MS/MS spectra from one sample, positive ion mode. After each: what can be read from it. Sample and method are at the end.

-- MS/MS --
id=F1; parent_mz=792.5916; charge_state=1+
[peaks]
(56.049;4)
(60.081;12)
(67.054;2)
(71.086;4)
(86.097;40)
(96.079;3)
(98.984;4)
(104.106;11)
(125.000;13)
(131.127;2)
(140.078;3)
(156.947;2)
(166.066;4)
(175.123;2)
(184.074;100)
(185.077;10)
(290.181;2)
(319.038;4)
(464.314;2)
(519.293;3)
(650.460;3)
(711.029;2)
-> ether phosphatidylcholine; PC O-38:6; C46H82NO7P; [M+H]+. RT 56 s.
Peak formulas, by exact mass: m/z 184.074 C5H15NO4P+; m/z 125.000 C2H6O4P+; m/z 104.106 C5H14NO+; m/z 98.984 H4O4P+; m/z 86.097 C5H12N+; m/z 71.086 C5H11+; m/z 60.081 C3H10N+; m/z 56.049 C3H6N+

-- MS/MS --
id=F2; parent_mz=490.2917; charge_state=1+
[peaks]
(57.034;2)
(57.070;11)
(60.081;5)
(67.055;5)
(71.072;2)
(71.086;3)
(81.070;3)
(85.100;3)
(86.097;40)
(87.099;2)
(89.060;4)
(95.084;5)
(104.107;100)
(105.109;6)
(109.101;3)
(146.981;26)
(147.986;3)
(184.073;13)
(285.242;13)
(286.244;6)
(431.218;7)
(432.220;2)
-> C22H46NO7P, [M+Na]+: LPC 14:0 or an isomer (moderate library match). (lysophosphatidylcholine). RT 66 s.
Peak formulas, by exact mass: m/z 431.218 C19H37NaO7P+ (C3H9N lost); m/z 285.242 C17H33O3+; m/z 146.981 C2H5NaO4P+; m/z 109.101 C8H13+; m/z 104.107 C5H14NO+; m/z 86.097 C5H12N+; m/z 85.100 C6H13+; m/z 81.070 C6H9+; m/z 71.086 C5H11+; m/z 60.081 C3H10N+; m/z 57.070 C4H9+

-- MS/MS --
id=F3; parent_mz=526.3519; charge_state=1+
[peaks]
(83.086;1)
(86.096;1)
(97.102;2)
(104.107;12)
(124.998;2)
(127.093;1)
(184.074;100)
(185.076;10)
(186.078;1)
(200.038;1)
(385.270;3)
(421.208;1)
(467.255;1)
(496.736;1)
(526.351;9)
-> Composition C25H53NO8P+; not identified further. Class: Glycerophospholipids. RT 94 s.
Peak formulas, by exact mass: m/z 526.351 C25H53NO8P+ precursor; m/z 184.074 C5H15NO4P+; m/z 104.107 C5H14NO+

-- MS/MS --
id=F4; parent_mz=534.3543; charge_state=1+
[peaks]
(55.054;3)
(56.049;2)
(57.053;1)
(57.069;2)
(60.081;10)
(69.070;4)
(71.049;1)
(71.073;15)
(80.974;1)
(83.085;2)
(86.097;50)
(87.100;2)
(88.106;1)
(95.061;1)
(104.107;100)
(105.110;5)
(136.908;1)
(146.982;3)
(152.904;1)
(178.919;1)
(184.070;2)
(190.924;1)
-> Likely formula C25H54NO7P ([M+Na]+, ion C25H54NNaO7P+). Class: Glycerophospholipids. RT 126 s.
Ranked candidates for C25H54NO7P [M+Na]+: 1-O-(2-methoxyhexadecyl)-glycerol-3-phosphocholine, CCCCCCCCCCCCCCC(COCC(O)COP(=O)([O-])OCC[N+](C)(C)C)OC 48%; CCCCCCCCCCCCCCC(O)COCC(COP(=O)([O-])OCC[N+](C)(C)C)OC 5%; CCCCCCCCCCCCCCCC(C)(O)OCC(O)COP(=O)([O-])OCC[N+](C)(C)C 3%; other 44%
Peak formulas, by exact mass: m/z 104.107 C5H14NO+; m/z 86.097 C5H12N+; m/z 60.081 C3H10N+

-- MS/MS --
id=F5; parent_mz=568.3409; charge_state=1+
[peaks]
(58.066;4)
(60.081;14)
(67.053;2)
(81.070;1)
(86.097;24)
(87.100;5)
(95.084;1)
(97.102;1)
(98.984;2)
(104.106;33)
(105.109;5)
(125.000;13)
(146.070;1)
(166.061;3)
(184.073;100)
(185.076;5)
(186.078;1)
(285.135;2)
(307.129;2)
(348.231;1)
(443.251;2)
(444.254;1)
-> Lipid: LPC 22:6 (C30H50NO7P, [M+H]+). Double-bond position and branching are not determined. RT 135 s.
Peak formulas, by exact mass: m/z 184.073 C5H15NO4P+; m/z 125.000 C2H6O4P+; m/z 104.106 C5H14NO+; m/z 86.097 C5H12N+; m/z 60.081 C3H10N+

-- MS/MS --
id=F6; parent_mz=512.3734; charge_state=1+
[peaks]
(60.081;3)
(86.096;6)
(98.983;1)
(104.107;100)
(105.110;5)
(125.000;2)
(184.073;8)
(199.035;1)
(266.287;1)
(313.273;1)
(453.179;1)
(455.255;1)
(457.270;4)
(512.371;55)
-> Likely formula C25H54NO7P ([M+H]+, ion C25H55NO7P+). Class: Glycerophospholipids. RT 136 s.
Ranked candidates for C25H54NO7P [M+H]+: 1-O-(2-methoxyhexadecyl)-glycerol-3-phosphocholine, CCCCCCCCCCCCCCC(COCC(O)COP(=O)([O-])OCC[N+](C)(C)C)OC 30%; other 70%
Peak formulas, by exact mass: m/z 512.371 C25H55NO7P+ precursor; m/z 184.073 C5H15NO4P+; m/z 104.107 C5H14NO+; m/z 86.096 C5H12N+

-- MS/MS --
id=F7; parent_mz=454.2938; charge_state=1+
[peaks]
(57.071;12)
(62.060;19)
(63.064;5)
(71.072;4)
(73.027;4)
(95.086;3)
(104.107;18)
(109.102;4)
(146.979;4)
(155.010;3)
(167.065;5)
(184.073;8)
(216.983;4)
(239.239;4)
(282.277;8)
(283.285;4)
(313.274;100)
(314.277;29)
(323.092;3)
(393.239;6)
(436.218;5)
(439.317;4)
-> Composition C21H45NO7P+; not identified further. Class: Glycerophospholipids. RT 140 s.
Peak formulas, by exact mass: m/z 393.239 C19H38O6P+ (C2H7NO lost); m/z 313.274 C19H37O3+; m/z 184.073 C5H15NO4P+; m/z 109.102 C8H13+; m/z 104.107 C5H14NO+; m/z 62.060 C2H8NO+; m/z 57.071 C4H9+

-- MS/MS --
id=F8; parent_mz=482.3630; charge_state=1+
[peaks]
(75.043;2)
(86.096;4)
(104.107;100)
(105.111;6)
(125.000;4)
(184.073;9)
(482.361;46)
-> Lipid LPC O-16:0 (C24H52NO6P, [M+H]+), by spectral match. Alternative with the same formula: PC O-16:0. Compound class: ether lysophosphatidylcholine. RT 145 s.
Peak formulas, by exact mass: m/z 482.361 C24H53NO6P+ precursor; m/z 184.073 C5H15NO4P+; m/z 125.000 C2H6O4P+; m/z 104.107 C5H14NO+; m/z 86.096 C5H12N+; m/z 75.043 C3H7O2+

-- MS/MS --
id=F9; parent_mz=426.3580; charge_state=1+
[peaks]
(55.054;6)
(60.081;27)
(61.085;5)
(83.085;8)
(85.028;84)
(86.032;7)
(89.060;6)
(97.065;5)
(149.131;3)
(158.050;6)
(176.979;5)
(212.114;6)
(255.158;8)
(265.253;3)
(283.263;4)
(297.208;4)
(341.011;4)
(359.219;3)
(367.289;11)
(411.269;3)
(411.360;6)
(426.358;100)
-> Composition C25H48NO4+; not identified further. Class: Fatty Acyls. RT 198 s.
Peak formulas, by exact mass: m/z 426.358 C25H48NO4+ precursor; m/z 283.263 C18H35O2+; m/z 265.253 C18H33O+; m/z 255.158 C14H23O4+; m/z 97.065 C6H9O+; m/z 85.028 C4H5O2+; m/z 83.085 C6H11+; m/z 60.081 C3H10N+; m/z 55.054 C4H7+

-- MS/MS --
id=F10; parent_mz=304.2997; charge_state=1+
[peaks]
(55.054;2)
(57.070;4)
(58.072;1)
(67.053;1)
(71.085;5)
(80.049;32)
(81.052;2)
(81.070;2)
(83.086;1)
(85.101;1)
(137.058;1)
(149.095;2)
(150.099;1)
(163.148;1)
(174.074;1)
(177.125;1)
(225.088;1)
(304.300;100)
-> [M]+ of C21H38N: Cetylpyridinium, CCCCCCCCCCCCCCCC[n+]1ccccc1, or an isomer much like it. Class: Pyridines and derivatives. RT 210 s.
Ranked candidates for C21H38N [M]+: Cetylpyridinium, CCCCCCCCCCCCCCCC[n+]1ccccc1 95%; other 5%
Peak formulas, by exact mass: m/z 304.300 C21H38N+ precursor; m/z 81.070 C6H9+; m/z 80.049 C5H6N+; m/z 71.085 C5H11+; m/z 57.070 C4H9+; m/z 55.054 C4H7+

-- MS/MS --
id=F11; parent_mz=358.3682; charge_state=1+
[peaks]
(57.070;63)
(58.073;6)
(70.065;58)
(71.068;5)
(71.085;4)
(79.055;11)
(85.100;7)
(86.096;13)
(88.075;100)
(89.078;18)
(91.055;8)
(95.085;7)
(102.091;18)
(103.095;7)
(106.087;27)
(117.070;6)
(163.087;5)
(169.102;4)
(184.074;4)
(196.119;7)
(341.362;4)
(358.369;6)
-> Composition C22H48NO2+; not identified further. RT 220 s.
Peak formulas, by exact mass: m/z 358.369 C22H48NO2+ precursor; m/z 95.085 C7H11+; m/z 85.100 C6H13+; m/z 79.055 C6H7+; m/z 71.085 C5H11+; m/z 57.070 C4H9+

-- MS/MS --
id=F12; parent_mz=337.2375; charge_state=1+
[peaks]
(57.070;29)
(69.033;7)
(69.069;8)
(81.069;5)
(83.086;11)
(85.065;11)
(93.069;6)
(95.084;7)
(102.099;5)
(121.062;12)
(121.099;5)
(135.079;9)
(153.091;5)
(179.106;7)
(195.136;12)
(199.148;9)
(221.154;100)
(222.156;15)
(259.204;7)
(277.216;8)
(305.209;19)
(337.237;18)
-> Composition C20H33O4+; not identified further. RT 224 s.
Peak formulas, by exact mass: m/z 337.237 C20H33O4+ precursor; m/z 305.209 C19H29O3+ (CH4O lost); m/z 277.216 C18H29O2+ (C2H4O2 lost); m/z 259.204 C18H27O+ (C2H6O3 lost); m/z 221.154 C14H21O2+; m/z 179.106 C11H15O2+; m/z 153.091 C9H13O2+; m/z 93.069 C7H9+; m/z 85.065 C5H9O+; m/z 83.086 C6H11+; m/z 81.069 C6H9+; m/z 69.033 C4H5O+; m/z 57.070 C4H9+

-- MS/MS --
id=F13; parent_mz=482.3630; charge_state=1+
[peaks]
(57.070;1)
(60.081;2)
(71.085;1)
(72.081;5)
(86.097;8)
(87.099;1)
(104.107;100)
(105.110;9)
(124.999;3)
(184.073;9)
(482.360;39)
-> C24H52NO6P, seen as [M+H]+: LPC O-16:0. Belongs to ether lysophosphatidylcholine. RT 227 s.
Peak formulas, by exact mass: m/z 482.360 C24H53NO6P+ precursor; m/z 184.073 C5H15NO4P+; m/z 124.999 C2H6O4P+; m/z 104.107 C5H14NO+; m/z 86.097 C5H12N+; m/z 60.081 C3H10N+; m/z 57.070 C4H9+

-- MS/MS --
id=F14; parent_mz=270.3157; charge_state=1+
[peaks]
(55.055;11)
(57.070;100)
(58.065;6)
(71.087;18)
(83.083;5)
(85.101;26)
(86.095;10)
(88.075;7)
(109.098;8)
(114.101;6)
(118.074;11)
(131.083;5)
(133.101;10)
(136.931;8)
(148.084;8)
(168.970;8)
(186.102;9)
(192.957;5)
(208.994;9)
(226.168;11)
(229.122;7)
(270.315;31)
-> Composition C18H40N+; not identified further. Class: Organonitrogen compounds. RT 232 s.
Peak formulas, by exact mass: m/z 270.315 C18H40N+ precursor; m/z 86.095 C5H12N+; m/z 85.101 C6H13+; m/z 58.065 C3H8N+; m/z 57.070 C4H9+; m/z 55.055 C4H7+

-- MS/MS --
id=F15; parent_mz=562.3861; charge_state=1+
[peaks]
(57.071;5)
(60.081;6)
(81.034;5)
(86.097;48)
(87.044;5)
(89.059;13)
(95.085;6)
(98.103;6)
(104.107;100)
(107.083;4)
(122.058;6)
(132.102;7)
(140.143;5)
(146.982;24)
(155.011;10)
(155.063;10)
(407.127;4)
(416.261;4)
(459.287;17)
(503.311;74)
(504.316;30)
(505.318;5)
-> Likely formula C27H58NO7P ([M+Na]+, ion C27H58NNaO7P+). Class: Glycerophospholipids. RT 251 s.
Peak formulas, by exact mass: m/z 503.311 C24H49NaO7P+ (C3H9N lost); m/z 146.982 C2H5NaO4P+; m/z 140.143 C9H18N+; m/z 132.102 C6H14NO2+; m/z 104.107 C5H14NO+; m/z 95.085 C7H11+; m/z 87.044 C4H7O2+; m/z 86.097 C5H12N+; m/z 81.034 C5H5O+; m/z 60.081 C3H10N+

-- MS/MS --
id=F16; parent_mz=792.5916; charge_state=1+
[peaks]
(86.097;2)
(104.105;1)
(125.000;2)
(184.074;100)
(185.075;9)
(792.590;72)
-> Lipid: PC O-38:6 (C46H82NO7P, [M+H]+). RT 253 s.
Peak formulas, by exact mass: m/z 792.590 C46H83NO7P+ precursor; m/z 184.074 C5H15NO4P+

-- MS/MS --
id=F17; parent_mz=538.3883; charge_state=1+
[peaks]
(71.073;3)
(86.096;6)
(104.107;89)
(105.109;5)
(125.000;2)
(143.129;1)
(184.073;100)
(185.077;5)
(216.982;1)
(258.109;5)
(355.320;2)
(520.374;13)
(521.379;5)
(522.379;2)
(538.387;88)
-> [M+H]+ of LPC 19:0, C27H56NO7P (rule-based lipid annotation). RT 286 s.
Peak formulas, by exact mass: m/z 538.387 C27H57NO7P+ precursor; m/z 520.374 C27H55NO6P+ (H2O lost); m/z 258.109 C8H21NO6P+; m/z 184.073 C5H15NO4P+; m/z 104.107 C5H14NO+; m/z 86.096 C5H12N+

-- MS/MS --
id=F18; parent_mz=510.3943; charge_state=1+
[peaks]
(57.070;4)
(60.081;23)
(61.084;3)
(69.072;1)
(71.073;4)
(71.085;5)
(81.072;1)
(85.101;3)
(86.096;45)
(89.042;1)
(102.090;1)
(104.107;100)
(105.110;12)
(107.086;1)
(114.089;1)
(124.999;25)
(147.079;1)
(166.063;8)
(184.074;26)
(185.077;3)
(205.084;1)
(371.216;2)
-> LPC O-18:0, C26H56NO6P, [M+H]+ (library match). (ether lysophosphatidylcholine). RT 303 s.
Peak formulas, by exact mass: m/z 184.074 C5H15NO4P+; m/z 124.999 C2H6O4P+; m/z 104.107 C5H14NO+; m/z 86.096 C5H12N+; m/z 85.101 C6H13+; m/z 71.085 C5H11+; m/z 60.081 C3H10N+; m/z 57.070 C4H9+

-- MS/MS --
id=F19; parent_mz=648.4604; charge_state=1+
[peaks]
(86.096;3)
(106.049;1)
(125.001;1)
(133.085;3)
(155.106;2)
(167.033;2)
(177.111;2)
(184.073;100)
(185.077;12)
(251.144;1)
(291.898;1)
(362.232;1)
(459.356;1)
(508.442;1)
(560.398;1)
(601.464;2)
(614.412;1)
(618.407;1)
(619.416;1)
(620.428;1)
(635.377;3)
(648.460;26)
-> Lipid: PC 26:1 (C34H66NO8P, [M+H]+). RT 308 s.
Peak formulas, by exact mass: m/z 648.460 C34H67NO8P+ precursor; m/z 184.073 C5H15NO4P+

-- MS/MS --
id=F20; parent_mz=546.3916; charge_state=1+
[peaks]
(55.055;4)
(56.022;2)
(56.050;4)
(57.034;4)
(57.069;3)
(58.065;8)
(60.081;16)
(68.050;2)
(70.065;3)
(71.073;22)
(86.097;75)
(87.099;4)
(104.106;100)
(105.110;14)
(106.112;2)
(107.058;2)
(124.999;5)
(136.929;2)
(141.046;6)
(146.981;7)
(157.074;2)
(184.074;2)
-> Likely formula C27H58NO6P ([M+Na]+, ion C27H58NNaO6P+). Class: Glycerophospholipids. RT 323 s.
Peak formulas, by exact mass: m/z 146.981 C2H5NaO4P+; m/z 104.106 C5H14NO+; m/z 86.097 C5H12N+; m/z 60.081 C3H10N+; m/z 58.065 C3H8N+; m/z 57.034 C3H5O+; m/z 56.050 C3H6N+; m/z 55.055 C4H7+

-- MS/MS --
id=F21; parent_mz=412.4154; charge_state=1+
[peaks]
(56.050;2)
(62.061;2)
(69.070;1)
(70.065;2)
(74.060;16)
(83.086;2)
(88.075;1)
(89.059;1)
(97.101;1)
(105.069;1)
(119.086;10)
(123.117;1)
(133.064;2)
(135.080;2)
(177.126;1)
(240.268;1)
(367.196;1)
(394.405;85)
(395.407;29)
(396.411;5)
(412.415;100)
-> Likely formula C26H53NO2 ([M+H]+, ion C26H54NO2+). RT 325 s.
Peak formulas, by exact mass: m/z 412.415 C26H54NO2+ precursor; m/z 394.405 C26H52NO+ (H2O lost); m/z 119.086 C9H11+; m/z 74.060 C3H8NO+

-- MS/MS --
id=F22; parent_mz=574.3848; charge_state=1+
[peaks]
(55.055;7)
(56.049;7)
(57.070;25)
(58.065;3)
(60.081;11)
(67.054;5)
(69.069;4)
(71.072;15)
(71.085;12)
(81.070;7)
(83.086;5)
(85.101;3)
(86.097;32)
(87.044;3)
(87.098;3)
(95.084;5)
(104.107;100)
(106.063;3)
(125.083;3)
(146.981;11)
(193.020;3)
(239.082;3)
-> Likely formula C28H58NO7P ([M+Na]+, ion C28H58NNaO7P+). Class: Glycerophospholipids. RT 331 s.
Peak formulas, by exact mass: m/z 146.981 C2H5NaO4P+; m/z 104.107 C5H14NO+; m/z 95.084 C7H11+; m/z 86.097 C5H12N+; m/z 83.086 C6H11+; m/z 81.070 C6H9+; m/z 71.085 C5H11+; m/z 69.069 C5H9+; m/z 67.054 C5H7+; m/z 60.081 C3H10N+; m/z 57.070 C4H9+; m/z 56.049 C3H6N+; m/z 55.055 C4H7+

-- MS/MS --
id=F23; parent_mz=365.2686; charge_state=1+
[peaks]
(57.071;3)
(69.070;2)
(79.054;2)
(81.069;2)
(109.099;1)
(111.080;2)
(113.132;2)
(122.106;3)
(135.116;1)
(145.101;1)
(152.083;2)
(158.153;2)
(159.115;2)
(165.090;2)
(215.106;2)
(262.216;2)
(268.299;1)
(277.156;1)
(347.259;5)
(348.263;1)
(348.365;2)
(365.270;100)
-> Composition C22H37O4+; not identified further. RT 351 s.
Peak formulas, by exact mass: m/z 365.270 C22H37O4+ precursor; m/z 347.259 C22H35O3+ (H2O lost); m/z 165.090 C10H13O2+; m/z 152.083 C9H12O2+•; m/z 145.101 C11H13+; m/z 135.116 C10H15+; m/z 113.132 C8H17+; m/z 111.080 C7H11O+; m/z 81.069 C6H9+; m/z 79.054 C6H7+; m/z 69.070 C5H9+; m/z 57.071 C4H9+

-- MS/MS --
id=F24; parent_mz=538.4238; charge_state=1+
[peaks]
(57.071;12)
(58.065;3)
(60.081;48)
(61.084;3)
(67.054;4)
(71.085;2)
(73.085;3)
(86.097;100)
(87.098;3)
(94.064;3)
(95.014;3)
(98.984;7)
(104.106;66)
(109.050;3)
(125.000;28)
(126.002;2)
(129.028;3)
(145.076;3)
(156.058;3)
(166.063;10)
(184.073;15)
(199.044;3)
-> Composition C28H61NO6P+; not identified further. RT 352 s.
Peak formulas, by exact mass: m/z 184.073 C5H15NO4P+; m/z 166.063 C5H13NO3P+; m/z 125.000 C2H6O4P+; m/z 104.106 C5H14NO+; m/z 98.984 H4O4P+; m/z 86.097 C5H12N+; m/z 67.054 C5H7+; m/z 60.081 C3H10N+

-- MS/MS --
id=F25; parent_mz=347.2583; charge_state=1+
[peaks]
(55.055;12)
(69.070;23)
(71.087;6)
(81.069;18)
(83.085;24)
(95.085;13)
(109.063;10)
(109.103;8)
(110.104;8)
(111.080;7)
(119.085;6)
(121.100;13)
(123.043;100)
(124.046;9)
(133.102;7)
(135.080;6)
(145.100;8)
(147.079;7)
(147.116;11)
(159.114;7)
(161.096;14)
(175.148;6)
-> Composition C22H35O3+; not identified further. RT 355 s.
Ranked candidates for C22H38O5 [M+H-2H2O]+: misoprostol, CCCCC(C)(O)CC=CC1C(O)CC(=O)C1CCCCCCC(=O)OC 21%; other 79%
Peak formulas, by exact mass: m/z 175.148 C13H19+; m/z 161.096 C11H13O+; m/z 147.116 C11H15+; m/z 147.079 C10H11O+; m/z 145.100 C11H13+; m/z 135.080 C9H11O+; m/z 123.043 C7H7O2+; m/z 121.100 C9H13+; m/z 119.085 C9H11+; m/z 111.080 C7H11O+; m/z 95.085 C7H11+; m/z 83.085 C6H11+; m/z 81.069 C6H9+; m/z 69.070 C5H9+; m/z 55.055 C4H7+

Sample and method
Species: Tunicata
Instrument: 6545 Q-TOF LC/MS
Preparation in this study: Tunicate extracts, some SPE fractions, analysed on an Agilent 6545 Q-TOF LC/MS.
Method: Agilent 6545 Q-TOF LC/MS
Material: tunicate
Title: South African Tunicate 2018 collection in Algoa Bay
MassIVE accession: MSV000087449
